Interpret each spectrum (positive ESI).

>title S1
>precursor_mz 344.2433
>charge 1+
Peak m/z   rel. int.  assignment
309.2075   44
309.1710   44
299.1859   37         C16H27O5+ loss of C2H7N
291.1966   41         C18H27O3+ loss of 2 H2O + NH3
281.1757   49         C16H25O4+ loss of C2H9NO
183.1020   74         C10H15O3+
169.0865   37         C9H13O3+
139.0753   42         C8H11O2+
137.0963   100        C9H13O+
123.0805   79
121.1011   55
113.0598   44         C6H9O2+
111.0807   33         C7H11O+
109.1012   41         C8H13+
107.0855   35         C8H11+
97.0651    54         C6H9O+
95.0854    33         C7H11+
85.0650    51         C5H9O+
END
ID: C18H34NO5+; most likely C18H30O5 as [M+NH4]+. No structure assigned. Confidence 0.96. Retention time: 7.2 min.

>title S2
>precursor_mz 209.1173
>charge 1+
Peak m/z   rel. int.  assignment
209.1173   54         precursor
191.1069   27         C12H15O2+ loss of H2O
177.0912   25         C11H13O2+ loss of CH4O
167.1068   23         C10H15O2+ loss of C2H2O
163.1120   27         C11H15O+ loss of CH2O2
153.0549   10         C8H9O3+ loss of C4H8
151.0755   15         C9H11O2+ loss of C3H6O
149.0963   100        C10H13O+ loss of C2H4O2
145.1013   31         C11H13+ loss of CH2O2 + H2O
135.1169   15         C10H15+ loss of C2H2O3
135.0806   18         C9H11O+ loss of C3H6O2
131.0857   78
121.1013   36
121.0649   24         C8H9O+ loss of C4H8O2
107.0856   36         C8H11+
105.0700   16         C8H9+
93.0700    24         C7H9+
79.0545    16         C6H7+
END
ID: Composition C12H17O3+; not identified further. Confidence 1.00. Retention time: 7.2 min.

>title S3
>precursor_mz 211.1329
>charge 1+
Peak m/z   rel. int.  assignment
211.1329   16         precursor
193.1224   26         C12H17O2+ loss of H2O
175.1118   11         C12H15O+ loss of 2 H2O
165.1275   6          C11H17O+ loss of CH2O2
155.0703   20         C8H11O3+ from *CC1C(=O)CCC1CC(=O)O
151.1118   70         C10H15O+ from *C1CCC(=O)C1CC=CCC
151.0759   6          C9H11O2+ loss of C3H8O
147.1169   25         C11H15+ loss of CH2O2 + H2O
137.0598   9          C8H9O2+ loss of C4H10O
133.1012   100
131.0856   7
119.0856   6          C9H11+ loss of C3H8O3
109.0649   12         C7H9O+
107.0856   7          C8H11+
105.0699   13         C8H9+
93.0699    13         C7H9+
91.0543    11         C7H7+
81.0701    7          C6H9+
END
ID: Level 2: Jasmonic acid | C12H18O3 | [M+H]+ | CCC=CCC1C(=O)CCC1CC(=O)O Stereochemistry is not determined. Retention time: 7.2 min.

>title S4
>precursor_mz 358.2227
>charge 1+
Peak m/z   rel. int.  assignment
323.1850   18         C18H27O5+ loss of H2O + NH3
305.1754   17         C18H25O4+ loss of 2 H2O + NH3
291.1590   34         C17H23O4+ loss of CH9NO2
281.1388   23         C15H21O5+ loss of C3H11NO
239.1280   11         C13H19O4+
197.1171   10         C11H17O3+
183.0654   20         C9H11O4+
179.1070   12         C11H15O2+
169.0861   66         C9H13O3+
155.0704   23         C8H11O3+
139.0755   100        C8H11O2+
137.0963   14         C9H13O+
125.0962   26         C8H13O+
123.0805   20
109.1013   83         C8H13+
109.0650   27         C7H9O+
107.0857   38         C8H11+
97.0649    24         C6H9O+
END
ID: Composition C18H32NO6+; not identified further. Confidence 1.00. Retention time: 7.2 min.

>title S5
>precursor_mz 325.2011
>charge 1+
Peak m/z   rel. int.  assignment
325.1997   55         precursor
267.1592   63         C15H23O4+ loss of C3H6O
203.1434   17         C14H19O+
185.1328   23
169.0862   99         C9H13O3+
163.1119   39         C11H15O+
151.0756   33         C9H11O2+
141.0911   19         C8H13O2+
139.1119   30         C9H15O+
137.0962   15         C9H13O+
123.0806   100
121.1013   80
115.0755   17         C6H11O2+
113.0597   15         C6H9O2+
109.1013   16         C8H13+
109.0650   71         C7H9O+
107.0857   16         C8H11+
97.0650    23         C6H9O+
END
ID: Composition C18H29O5+; not identified further. Confidence 0.99. Retention time: 7.2 min.

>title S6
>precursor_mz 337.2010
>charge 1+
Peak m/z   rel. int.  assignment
337.2009   100        precursor
319.1904   4          C19H27O4+ loss of H2O
305.1747   10         C18H25O4+ loss of CH4O
235.1331   93         C14H19O3+
217.1225   5          C14H17O2+
207.1381   16         C13H19O2+
191.1431   4          C13H19O+
189.1275   10         C13H17O+
179.0705   4          C10H11O3+
175.1120   6          C12H15O+
161.0963   4          C11H13O+
151.0755   31         C9H11O2+
129.0547   5          C6H9O3+
123.0805   5
97.0285    32         C5H5O2+
END
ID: C19H29O5+; most likely C19H28O5 as [M+H]+. No structure assigned. Confidence 0.83. Retention time: 7.2 min.

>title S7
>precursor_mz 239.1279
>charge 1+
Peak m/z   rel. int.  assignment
239.1275   10         precursor
221.1173   26         C13H17O3+ loss of H2O
207.1016   31         C12H15O3+ loss of CH4O
195.1380   15         C12H19O2+ loss of CO2
189.0910   26         C12H13O2+ loss of CH6O2
179.1067   21         C11H15O2+ loss of C2H4O2
165.0911   13         C10H13O2+ loss of C3H6O2
163.1117   13         C11H15O+ loss of C2H4O3
163.0755   89         C10H11O2+ loss of C3H8O2
161.0962   39         C11H13O+ loss of C2H6O3
151.0755   31         C9H11O2+ loss of C4H8O2
147.0805   29         C10H11O+ loss of C3H8O3
143.0856   10         C11H11+ loss of C2H8O4
133.1012   11
123.0804   14
119.0856   24         C9H11+
109.0649   14         C7H9O+
105.0336   100        C7H5O+
END
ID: Composition C13H19O4+; not identified further. Confidence 1.00. Retention time: 7.2 min.

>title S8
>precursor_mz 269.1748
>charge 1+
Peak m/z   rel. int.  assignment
251.1653   54         C15H23O3+ loss of H2O
219.1382   50         C14H19O2+ loss of CH6O2
193.1225   27         C12H17O2+ loss of C3H8O2
191.1432   38         C13H19O+ loss of C2H6O3
175.1121   27         C12H15O+ loss of C3H10O3
173.1327   34         C13H17+ loss of C2H8O4
165.1276   27         C11H17O+
160.0476   34
147.1169   26         C11H15+
143.1068   30         C8H15O2+
127.0754   31         C7H11O2+
125.0962   100        C8H13O+
123.1169   92         C9H15+
123.0806   38
121.1013   39
111.0442   36         C6H7O2+
109.1013   38         C8H13+
107.0856   76         C8H11+
END
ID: Composition C15H25O4+; not identified further. Confidence 1.00. Retention time: 7.2 min.

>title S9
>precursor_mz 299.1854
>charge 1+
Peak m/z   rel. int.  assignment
237.1488   41         C14H21O3+ loss of C2H6O2
193.1225   68         C12H17O2+
175.1120   12
165.1277   6          C11H17O+
151.1120   100        C10H15O+
149.0963   6          C10H13O+
147.1170   14         C11H15+
137.0599   4          C8H9O2+
133.1013   25
123.0805   5
119.0858   4          C9H11+
109.1013   4          C8H13+
109.0649   9          C7H9O+
107.0856   7          C8H11+
105.0700   7          C8H9+
93.0700    14         C7H9+
87.0442    6          C4H7O2+
81.0701    5          C6H9+
END
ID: Composition C16H27O5+; not identified further. Confidence 1.00. Retention time: 7.3 min.

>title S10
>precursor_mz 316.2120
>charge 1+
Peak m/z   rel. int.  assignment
299.1856   31         C16H27O5+ loss of NH3
281.1749   18         C16H25O4+ loss of H2O + NH3
263.1643   15         C16H23O3+ loss of 2 H2O + NH3
253.1800   10         C15H25O3+ loss of CH5NO2
245.1539   10         C16H21O2+ loss of H9NO3
239.1281   15         C13H19O4+ loss of C3H11NO
237.1488   45         C14H21O3+ loss of C2H9NO2
235.1694   8          C15H23O2+ loss of CH7NO3
193.1225   84
175.1119   14
153.0911   10         C9H13O2+
151.1119   100        C10H15O+
151.0757   13         C9H11O2+
147.1169   11         C11H15+
133.1013   19
113.0598   10         C6H9O2+
109.0649   8          C7H9O+
93.0700    13         C7H9+
END
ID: C16H30NO5+; most likely C16H26O5 as [M+NH4]+. No structure assigned. Confidence 0.97. Retention time: 7.3 min.
Chance of each structure for C16H26O5 [M+NH4]+: 17% CCC=CCC1C(=O)CCC1CC(=O)OCCOCCO; 83% none of these

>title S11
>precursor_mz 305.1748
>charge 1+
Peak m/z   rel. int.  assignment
305.1746   100        precursor
287.1644   13         C18H23O3+ loss of H2O
263.1647   14         C16H23O3+ loss of C2H2O
245.1539   9          C16H21O2+ loss of C2H4O2
231.1017   15         C14H15O3+ loss of C4H10O
229.1224   8          C15H17O2+ loss of C3H8O2
227.1435   8          C16H19O+ loss of C2H6O3
207.1379   10         C13H19O2+ loss of C5H6O2
201.1274   8          C14H17O+
189.1276   11         C13H17O+
189.0912   8          C12H13O2+
173.0964   6          C12H13O+
161.0962   8          C11H13O+
151.0756   33         C9H11O2+
137.0599   13         C8H9O2+
131.0857   7
123.0806   9
109.0650   16         C7H9O+
END
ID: Composition C18H25O4+; not identified further. Confidence 1.00. Retention time: 7.3 min.

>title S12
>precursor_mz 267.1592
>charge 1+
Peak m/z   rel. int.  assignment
267.1587   39         precursor
249.1488   47         C15H21O3+ loss of H2O
231.1383   12         C15H19O2+ loss of 2 H2O
221.1538   12         C14H21O2+ loss of CH2O2
213.1277   11         C15H17O+ loss of 3 H2O
203.1432   15         C14H19O+ loss of CH2O2 + H2O
189.1275   10         C13H17O+ loss of C2H6O3
185.1326   12         C14H17+ loss of CH6O4
175.1483   8          C13H19+ loss of C2H4O4
169.0861   17         C9H13O3+ loss of C6H10O
137.0599   100        C8H9O2+
123.0806   19
121.1013   10
119.0857   11         C9H11+
111.0442   13         C6H7O2+
109.0649   18         C7H9O+
107.0857   16         C8H11+
81.0701    11         C6H9+
END
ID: Composition C15H23O4+; not identified further. Confidence 1.00. Retention time: 7.3 min.

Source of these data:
Sample origin: Pseudo-nitzschia cuspidata
MS platform: Q Exactive
Treatment: jasmonic acid
Method: Q Exactive
Study: 220420 PcuspJA EnvMetabOrbi
Keywords: Ocean
